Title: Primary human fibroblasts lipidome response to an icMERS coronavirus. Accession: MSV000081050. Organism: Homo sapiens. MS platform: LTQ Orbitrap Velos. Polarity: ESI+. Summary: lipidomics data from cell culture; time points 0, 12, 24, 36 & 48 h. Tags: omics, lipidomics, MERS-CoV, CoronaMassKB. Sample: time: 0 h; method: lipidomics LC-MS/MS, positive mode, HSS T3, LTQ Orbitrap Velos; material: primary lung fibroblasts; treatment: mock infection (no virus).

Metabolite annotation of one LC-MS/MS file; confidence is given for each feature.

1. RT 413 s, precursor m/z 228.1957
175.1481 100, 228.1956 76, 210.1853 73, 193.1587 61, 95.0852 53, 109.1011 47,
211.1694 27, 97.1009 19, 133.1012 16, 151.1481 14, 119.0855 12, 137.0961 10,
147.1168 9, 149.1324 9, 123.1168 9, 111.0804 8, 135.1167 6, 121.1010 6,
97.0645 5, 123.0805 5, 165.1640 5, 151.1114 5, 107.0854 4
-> Composition C13H26NO2+; not identified further.
Fragment ions: 95.0852 C7H11+ | 97.0645 C6H9O+ | 97.1009 C7H13+ | 107.0854 C8H11+ | 109.1011 C8H13+ | 111.0804 C7H11O+ | 119.0855 C9H11+ | 121.1010 C9H13+ | 123.0805 C8H11O+ | 123.1168 C9H15+ | 133.1012 C10H13+ (C3H13NO2 lost) | 135.1167 C10H15+ (C3H11NO2 lost) | 147.1168 C11H15+ (C2H11NO2 lost) | 149.1324 C11H17+ (C2H9NO2 lost) | 151.1114 C10H15O+ (C3H11NO lost) | 151.1481 C11H19+ (C2H7NO2 lost) | 165.1640 C12H21+ (CH5NO2 lost) | 175.1481 C13H19+ (2 H2O + NH3 lost) | 193.1587 C13H21O+ (H2O + NH3 lost) | 210.1853 C13H24NO+ (H2O lost) | 211.1694 C13H23O2+ (NH3 lost) | 228.1956 precursor

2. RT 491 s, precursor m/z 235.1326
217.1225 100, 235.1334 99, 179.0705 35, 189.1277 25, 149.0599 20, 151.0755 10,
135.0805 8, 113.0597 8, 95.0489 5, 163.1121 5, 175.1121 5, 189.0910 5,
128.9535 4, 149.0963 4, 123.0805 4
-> C14H19O3+; most likely C14H18O3 as [M+H]+. No structure assigned.
Possible structures for C14H18O3 [M+H]+ (probability): CCOc1ccc(C2(C(=O)O)CC2(C)C)cc1 (0.06) | 3-(4-ethoxyphenyl)-4-methylpent-2-enoic acid, CCOc1ccc(C(=CC(=O)O)C(C)C)cc1 (0.04) | none of these (0.90)
Fragment ions: 95.0489 C6H7O+ | 113.0597 C6H9O2+ | 123.0805 C8H11O+ | 135.0805 C9H11O+ | 149.0599 C9H9O2+ (C5H10O lost) | 149.0963 C10H13O+ (C4H6O2 lost) | 151.0755 C9H11O2+ (C5H8O lost) | 163.1121 C11H15O+ (C3H4O2 lost) | 175.1121 C12H15O+ (C2H4O2 lost) | 179.0705 C10H11O3+ (C4H8 lost) | 189.0910 C12H13O2+ (C2H6O lost) | 189.1277 C13H17O+ (CH2O2 lost) | 217.1225 C14H17O2+ (H2O lost) | 235.1334 precursor

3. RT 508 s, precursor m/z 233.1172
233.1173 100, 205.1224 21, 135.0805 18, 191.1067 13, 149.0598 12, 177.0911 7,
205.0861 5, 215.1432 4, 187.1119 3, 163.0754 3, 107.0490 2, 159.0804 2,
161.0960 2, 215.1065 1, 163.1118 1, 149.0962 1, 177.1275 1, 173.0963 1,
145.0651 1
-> Composition C14H17O3+; not identified further.
Fragment ions: 107.0490 C7H7O+ | 135.0805 C9H11O+ (C5H6O2 lost) | 145.0651 C10H9O+ (C4H8O2 lost) | 149.0598 C9H9O2+ (C5H8O lost) | 149.0962 C10H13O+ (C4H4O2 lost) | 159.0804 C11H11O+ (C3H6O2 lost) | 161.0960 C11H13O+ (C3H4O2 lost) | 163.0754 C10H11O2+ (C4H6O lost) | 163.1118 C11H15O+ (C3H2O2 lost) | 173.0963 C12H13O+ (C2H4O2 lost) | 177.0911 C11H13O2+ (C3H4O lost) | 177.1275 C12H17O+ (C2O2 lost) | 187.1119 C13H15O+ (CH2O2 lost) | 191.1067 C12H15O2+ (C2H2O lost) | 205.0861 C12H13O3+ (C2H4 lost) | 205.1224 C13H17O2+ (CO lost) | 215.1065 C14H15O2+ (H2O lost) | 233.1173 precursor

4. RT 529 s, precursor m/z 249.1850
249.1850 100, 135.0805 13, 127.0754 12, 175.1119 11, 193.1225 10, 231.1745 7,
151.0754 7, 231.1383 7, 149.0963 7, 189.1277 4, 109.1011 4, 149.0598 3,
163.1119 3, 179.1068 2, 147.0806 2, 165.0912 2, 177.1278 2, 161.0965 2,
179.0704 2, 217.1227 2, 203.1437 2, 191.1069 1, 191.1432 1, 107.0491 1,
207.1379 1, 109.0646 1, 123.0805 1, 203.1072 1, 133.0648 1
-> Composition C16H25O2+; not identified further.
Fragment ions: 107.0491 C7H7O+ | 109.0646 C7H9O+ | 109.1011 C8H13+ | 123.0805 C8H11O+ | 127.0754 C7H11O2+ | 133.0648 C9H9O+ | 135.0805 C9H11O+ | 147.0806 C10H11O+ | 149.0598 C9H9O2+ | 149.0963 C10H13O+ | 151.0754 C9H11O2+ (C7H14 lost) | 161.0965 C11H13O+ (C5H12O lost) | 163.1119 C11H15O+ (C5H10O lost) | 165.0912 C10H13O2+ (C6H12 lost) | 175.1119 C12H15O+ (C4H10O lost) | 177.1278 C12H17O+ (C4H8O lost) | 179.1068 C11H15O2+ (C5H10 lost) | 189.1277 C13H17O+ (C3H8O lost) | 191.1069 C12H15O2+ (C4H10 lost) | 191.1432 C13H19O+ (C3H6O lost) | 193.1225 C12H17O2+ (C4H8 lost) | 203.1437 C14H19O+ (C2H6O lost) | 207.1379 C13H19O2+ (C3H6 lost) | 231.1745 C16H23O+ (H2O lost) | 249.1850 precursor

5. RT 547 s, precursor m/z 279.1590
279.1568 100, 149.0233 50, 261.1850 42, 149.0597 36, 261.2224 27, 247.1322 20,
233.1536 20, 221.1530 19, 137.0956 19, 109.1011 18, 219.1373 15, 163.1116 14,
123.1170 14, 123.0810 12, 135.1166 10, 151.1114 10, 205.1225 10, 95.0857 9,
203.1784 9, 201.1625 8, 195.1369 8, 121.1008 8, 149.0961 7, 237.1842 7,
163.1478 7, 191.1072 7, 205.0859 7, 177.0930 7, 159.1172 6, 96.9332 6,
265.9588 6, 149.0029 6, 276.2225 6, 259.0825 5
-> C16H23O4+; most likely C16H22O4 as [M+H]+. No structure assigned.
Possible structures for C16H22O4 [M+H]+ (probability): Dibutyl phthalate, CCCCOC(=O)c1ccccc1C(=O)OCCCC (0.17) | Diisobutyl phthalate, CC(C)COC(=O)c1ccccc1C(=O)OCC(C)C (0.04) | Octyl hydrogen phthalate, CCCCCCCCOC(=O)c1ccccc1C(=O)O (0.04) | COC(=O)C(C)CCC=C(C)c1ccc(C)c(O)c1O (0.04) | none of these (0.71)
Fragment ions: 95.0857 C7H11+ | 109.1011 C8H13+ | 121.1008 C9H13+ | 123.0810 C8H11O+ | 123.1170 C9H15+ | 135.1166 C10H15+ | 137.0956 C9H13O+ | 149.0233 C8H5O3+ | 149.0597 C9H9O2+ | 149.0961 C10H13O+ | 151.1114 C10H15O+ | 159.1172 C12H15+ | 163.1116 C11H15O+ | 163.1478 C12H19+ | 191.1072 C12H15O2+ (C4H8O2 lost) | 195.1369 C12H19O2+ (C4H4O2 lost) | 205.0859 C12H13O3+ (C4H10O lost) | 205.1225 C13H17O2+ (C3H6O2 lost) | 219.1373 C14H19O2+ (C2H4O2 lost) | 221.1530 C14H21O2+ (C2H2O2 lost) | 233.1536 C15H21O2+ (CH2O2 lost) | 247.1322 C15H19O3+ (CH4O lost) | 279.1568 precursor

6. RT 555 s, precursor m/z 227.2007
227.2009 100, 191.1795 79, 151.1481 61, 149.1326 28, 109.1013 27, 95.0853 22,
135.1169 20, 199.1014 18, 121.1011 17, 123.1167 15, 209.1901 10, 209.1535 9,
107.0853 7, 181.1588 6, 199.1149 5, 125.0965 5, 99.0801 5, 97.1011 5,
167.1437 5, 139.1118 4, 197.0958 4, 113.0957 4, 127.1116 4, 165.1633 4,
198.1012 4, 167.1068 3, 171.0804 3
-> C14H27O2+; most likely C14H26O2 as [M+H]+. No structure assigned.
Fragment ions: 95.0853 C7H11+ | 97.1011 C7H13+ | 99.0801 C6H11O+ | 107.0853 C8H11+ | 109.1013 C8H13+ | 113.0957 C7H13O+ | 121.1011 C9H13+ | 123.1167 C9H15+ | 125.0965 C8H13O+ | 127.1116 C8H15O+ | 139.1118 C9H15O+ (C5H12O lost) | 149.1326 C11H17+ (C3H10O2 lost) | 151.1481 C11H19+ (C3H8O2 lost) | 165.1633 C12H21+ (C2H6O2 lost) | 167.1437 C11H19O+ (C3H8O lost) | 181.1588 C12H21O+ (C2H6O lost) | 191.1795 C14H23+ (2 H2O lost) | 209.1901 C14H25O+ (H2O lost) | 227.2009 precursor

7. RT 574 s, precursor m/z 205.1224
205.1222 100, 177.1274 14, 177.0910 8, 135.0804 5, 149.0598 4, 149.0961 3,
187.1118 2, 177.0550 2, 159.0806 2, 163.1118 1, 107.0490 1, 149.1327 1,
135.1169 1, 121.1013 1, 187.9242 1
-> Composition C13H17O2+; not identified further.
Fragment ions: 107.0490 C7H7O+ (C6H10O lost) | 121.1013 C9H13+ (C4H4O2 lost) | 135.0804 C9H11O+ (C4H6O lost) | 135.1169 C10H15+ (C3H2O2 lost) | 149.0598 C9H9O2+ (C4H8 lost) | 149.0961 C10H13O+ (C3H4O lost) | 149.1327 C11H17+ (C2O2 lost) | 159.0806 C11H11O+ (C2H6O lost) | 163.1118 C11H15O+ (C2H2O lost) | 177.0910 C11H13O2+ (C2H4 lost) | 177.1274 C12H17O+ (CO lost) | 187.1118 C13H15O+ (H2O lost) | 205.1222 precursor

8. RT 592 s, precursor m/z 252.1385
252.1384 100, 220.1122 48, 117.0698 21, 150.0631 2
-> Composition C17H18NO+; not identified further.
Fragment ions: 117.0698 C9H9+ | 220.1122 C16H14N+ (CH4O lost) | 252.1384 precursor

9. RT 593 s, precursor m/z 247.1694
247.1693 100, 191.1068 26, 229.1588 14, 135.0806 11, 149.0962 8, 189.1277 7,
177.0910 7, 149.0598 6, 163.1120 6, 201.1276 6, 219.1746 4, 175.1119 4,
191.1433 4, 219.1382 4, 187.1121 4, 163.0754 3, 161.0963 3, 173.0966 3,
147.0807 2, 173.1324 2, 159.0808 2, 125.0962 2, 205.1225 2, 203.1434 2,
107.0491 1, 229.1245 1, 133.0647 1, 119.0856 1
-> Composition C16H23O2+; not identified further.
Fragment ions: 107.0491 C7H7O+ | 119.0856 C9H11+ | 125.0962 C8H13O+ | 133.0647 C9H9O+ | 135.0806 C9H11O+ | 147.0807 C10H11O+ | 149.0598 C9H9O2+ (C7H14 lost) | 149.0962 C10H13O+ (C6H10O lost) | 159.0808 C11H11O+ (C5H12O lost) | 161.0963 C11H13O+ (C5H10O lost) | 163.0754 C10H11O2+ (C6H12 lost) | 163.1120 C11H15O+ (C5H8O lost) | 173.0966 C12H13O+ (C4H10O lost) | 173.1324 C13H17+ (C3H6O2 lost) | 175.1119 C12H15O+ (C4H8O lost) | 177.0910 C11H13O2+ (C5H10 lost) | 187.1121 C13H15O+ (C3H8O lost) | 189.1277 C13H17O+ (C3H6O lost) | 191.1068 C12H15O2+ (C4H8 lost) | 191.1433 C13H19O+ (C3H4O lost) | 201.1276 C14H17O+ (C2H6O lost) | 203.1434 C14H19O+ (C2H4O lost) | 205.1225 C13H17O2+ (C3H6 lost) | 219.1382 C14H19O2+ (C2H4 lost) | 219.1746 C15H23O+ (CO lost) | 229.1588 C16H21O+ (H2O lost) | 247.1693 precursor

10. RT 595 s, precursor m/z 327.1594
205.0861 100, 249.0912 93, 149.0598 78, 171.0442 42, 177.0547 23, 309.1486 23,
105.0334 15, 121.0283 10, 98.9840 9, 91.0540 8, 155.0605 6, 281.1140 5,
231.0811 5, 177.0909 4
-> Composition C20H23O4+; not identified further.
Fragment ions: 91.0540 C7H7+ | 105.0334 C7H5O+ | 121.0283 C7H5O2+ | 149.0598 C9H9O2+ | 171.0442 C11H7O2+ | 177.0547 C10H9O3+ | 177.0909 C11H13O2+ | 205.0861 C12H13O3+ | 231.0811 C17H11O+ (C3H12O3 lost) | 249.0912 C17H13O2+ (C3H10O2 lost) | 309.1486 C20H21O3+ (H2O lost)

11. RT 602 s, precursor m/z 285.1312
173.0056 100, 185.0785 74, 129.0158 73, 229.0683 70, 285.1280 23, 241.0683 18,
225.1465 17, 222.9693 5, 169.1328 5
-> C12H22NaO6+; most likely C12H22O6 as [M+Na]+. No structure assigned.
Fragment ions: 129.0158 C3H6NaO4+ | 173.0056 C4H6NaO6+ | 185.0785 C7H14NaO4+ | 229.0683 C8H14NaO6+ (C4H8 lost) | 241.0683 C9H14NaO6+ (C3H8 lost) | 285.1280 precursor

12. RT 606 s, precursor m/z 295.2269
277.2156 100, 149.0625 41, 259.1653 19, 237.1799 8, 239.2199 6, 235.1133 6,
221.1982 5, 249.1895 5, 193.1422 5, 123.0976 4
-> Composition C18H31O3+; not identified further.
Fragment ions: 277.2156 C18H29O2+ (H2O lost)

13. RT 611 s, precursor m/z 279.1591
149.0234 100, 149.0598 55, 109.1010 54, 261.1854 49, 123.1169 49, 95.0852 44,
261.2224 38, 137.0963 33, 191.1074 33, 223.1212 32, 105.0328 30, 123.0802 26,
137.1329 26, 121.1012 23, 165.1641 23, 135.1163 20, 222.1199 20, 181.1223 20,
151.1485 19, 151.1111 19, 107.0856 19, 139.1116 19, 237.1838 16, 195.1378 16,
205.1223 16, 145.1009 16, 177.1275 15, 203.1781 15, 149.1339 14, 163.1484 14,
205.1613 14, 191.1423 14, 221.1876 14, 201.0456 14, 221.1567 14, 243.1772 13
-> C16H23O4+; most likely C16H22O4 as [M+H]+. No structure assigned.
Possible structures for C16H22O4 [M+H]+ (probability): Dibutyl terephthalate, CCCCOC(=O)c1ccc(C(=O)OCCCC)cc1 (0.05) | Dibutyl phthalate, CCCCOC(=O)c1ccccc1C(=O)OCCCC (0.05) | none of these (0.90)
Fragment ions: 95.0852 C7H11+ | 105.0328 C7H5O+ | 107.0856 C8H11+ | 109.1010 C8H13+ | 121.1012 C9H13+ | 123.0802 C8H11O+ | 123.1169 C9H15+ | 135.1163 C10H15+ | 137.0963 C9H13O+ | 137.1329 C10H17+ | 139.1116 C9H15O+ | 145.1009 C11H13+ | 149.0234 C8H5O3+ | 149.0598 C9H9O2+ | 151.1111 C10H15O+ | 151.1485 C11H19+ | 163.1484 C12H19+ | 165.1641 C12H21+ | 177.1275 C12H17O+ | 181.1223 C11H17O2+ (C5H6O2 lost) | 191.1074 C12H15O2+ (C4H8O2 lost) | 191.1423 C13H19O+ (C3H4O3 lost) | 195.1378 C12H19O2+ (C4H4O2 lost) | 205.1223 C13H17O2+ (C3H6O2 lost)

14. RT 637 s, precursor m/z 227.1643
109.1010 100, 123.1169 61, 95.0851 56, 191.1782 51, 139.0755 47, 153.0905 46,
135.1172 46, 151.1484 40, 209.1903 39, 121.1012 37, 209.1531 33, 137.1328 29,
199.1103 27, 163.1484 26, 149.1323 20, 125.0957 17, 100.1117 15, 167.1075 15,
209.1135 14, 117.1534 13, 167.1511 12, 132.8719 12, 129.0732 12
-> Composition C13H23O3+; not identified further.
Fragment ions: 95.0851 C7H11+ | 109.1010 C8H13+ | 121.1012 C9H13+ | 123.1169 C9H15+ | 125.0957 C8H13O+ | 135.1172 C10H15+ (C3H8O3 lost) | 137.1328 C10H17+ (C3H6O3 lost) | 139.0755 C8H11O2+ (C5H12O lost) | 149.1323 C11H17+ (C2H6O3 lost) | 151.1484 C11H19+ (C2H4O3 lost) | 153.0905 C9H13O2+ (C4H10O lost) | 163.1484 C12H19+ (CH2O2 + H2O lost) | 209.1531 C13H21O2+ (H2O lost)

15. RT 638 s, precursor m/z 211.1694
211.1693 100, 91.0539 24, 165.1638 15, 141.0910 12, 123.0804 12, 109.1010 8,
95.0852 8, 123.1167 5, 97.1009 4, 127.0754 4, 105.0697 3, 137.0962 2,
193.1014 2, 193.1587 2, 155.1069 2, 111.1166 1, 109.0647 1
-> C13H23O2+; most likely C13H22O2 as [M+H]+. No structure assigned.
Possible structures for C13H22O2 [M+H]+ (probability): 2-heptyl-3,4-dimethyl-2H-furan-5-one, CCCCCCCC1OC(=O)C(C)=C1C (0.18) | 5-methyl-3-(5-methylheptyl)furan-2(5H)-one, CCC(C)CCCCC1=CC(C)OC1=O (0.07) | none of these (0.75)
Fragment ions: 91.0539 C7H7+ | 95.0852 C7H11+ | 97.1009 C7H13+ | 105.0697 C8H9+ | 109.0647 C7H9O+ | 109.1010 C8H13+ | 111.1166 C8H15+ | 123.0804 C8H11O+ (C5H12O lost) | 123.1167 C9H15+ (C4H8O2 lost) | 127.0754 C7H11O2+ (C6H12 lost) | 137.0962 C9H13O+ (C4H10O lost) | 141.0910 C8H13O2+ (C5H10 lost) | 155.1069 C9H15O2+ (C4H8 lost) | 165.1638 C12H21+ (CH2O2 lost) | 193.1587 C13H21O+ (H2O lost) | 211.1693 precursor

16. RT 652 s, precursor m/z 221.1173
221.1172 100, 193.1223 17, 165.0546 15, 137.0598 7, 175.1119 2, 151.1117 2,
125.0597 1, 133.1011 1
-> Composition C13H17O3+; not identified further.
Fragment ions: 125.0597 C7H9O2+ (C6H8O lost) | 133.1011 C10H13+ (C3H4O3 lost) | 137.0598 C8H9O2+ (C5H8O lost) | 151.1117 C10H15O+ (C3H2O2 lost) | 165.0546 C9H9O3+ (C4H8 lost) | 175.1119 C12H15O+ (CH2O2 lost) | 193.1223 C12H17O2+ (CO lost) | 221.1172 precursor

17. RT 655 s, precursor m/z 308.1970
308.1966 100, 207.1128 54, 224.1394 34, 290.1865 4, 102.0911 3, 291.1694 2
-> C16H26N3O3+; most likely C16H25N3O3 as [M+H]+. No structure assigned.
Fragment ions: 102.0911 C5H12NO+ | 207.1128 C11H15N2O2+ | 224.1394 C11H18N3O2+ (C5H8O lost) | 290.1865 C16H24N3O2+ (H2O lost) | 291.1694 C16H23N2O3+ (NH3 lost) | 308.1966 precursor

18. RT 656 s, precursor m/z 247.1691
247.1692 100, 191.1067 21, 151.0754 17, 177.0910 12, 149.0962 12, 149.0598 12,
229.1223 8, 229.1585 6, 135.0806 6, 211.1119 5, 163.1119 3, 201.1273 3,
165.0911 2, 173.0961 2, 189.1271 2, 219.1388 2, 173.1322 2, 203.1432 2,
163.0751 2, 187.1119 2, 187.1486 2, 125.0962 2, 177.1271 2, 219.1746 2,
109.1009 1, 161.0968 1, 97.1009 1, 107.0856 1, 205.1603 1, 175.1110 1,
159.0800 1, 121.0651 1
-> Composition C16H23O2+; not identified further.
Fragment ions: 97.1009 C7H13+ | 107.0856 C8H11+ | 109.1009 C8H13+ | 121.0651 C8H9O+ | 125.0962 C8H13O+ | 135.0806 C9H11O+ | 149.0598 C9H9O2+ (C7H14 lost) | 149.0962 C10H13O+ (C6H10O lost) | 151.0754 C9H11O2+ (C7H12 lost) | 159.0800 C11H11O+ (C5H12O lost) | 161.0968 C11H13O+ (C5H10O lost) | 163.0751 C10H11O2+ (C6H12 lost) | 163.1119 C11H15O+ (C5H8O lost) | 165.0911 C10H13O2+ (C6H10 lost) | 173.0961 C12H13O+ (C4H10O lost) | 173.1322 C13H17+ (C3H6O2 lost) | 175.1110 C12H15O+ (C4H8O lost) | 177.0910 C11H13O2+ (C5H10 lost) | 177.1271 C12H17O+ (C4H6O lost) | 187.1119 C13H15O+ (C3H8O lost) | 187.1486 C14H19+ (C2H4O2 lost) | 189.1271 C13H17O+ (C3H6O lost) | 191.1067 C12H15O2+ (C4H8 lost) | 201.1273 C14H17O+ (C2H6O lost) | 203.1432 C14H19O+ (C2H4O lost) | 219.1746 C15H23O+ (CO lost) | 229.1585 C16H21O+ (H2O lost) | 247.1692 precursor
